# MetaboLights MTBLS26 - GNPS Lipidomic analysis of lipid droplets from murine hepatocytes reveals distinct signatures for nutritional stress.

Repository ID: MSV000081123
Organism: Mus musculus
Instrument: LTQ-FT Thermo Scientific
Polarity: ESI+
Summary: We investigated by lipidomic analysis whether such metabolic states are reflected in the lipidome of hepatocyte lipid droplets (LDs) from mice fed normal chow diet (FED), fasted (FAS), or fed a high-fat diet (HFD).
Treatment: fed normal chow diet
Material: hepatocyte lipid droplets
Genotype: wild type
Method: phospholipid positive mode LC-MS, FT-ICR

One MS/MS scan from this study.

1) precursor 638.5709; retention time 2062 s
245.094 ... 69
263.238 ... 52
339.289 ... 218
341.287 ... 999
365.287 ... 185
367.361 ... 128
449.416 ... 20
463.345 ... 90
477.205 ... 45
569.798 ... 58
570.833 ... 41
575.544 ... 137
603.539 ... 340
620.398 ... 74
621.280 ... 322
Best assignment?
Ion formula probably C39H76NO5+.
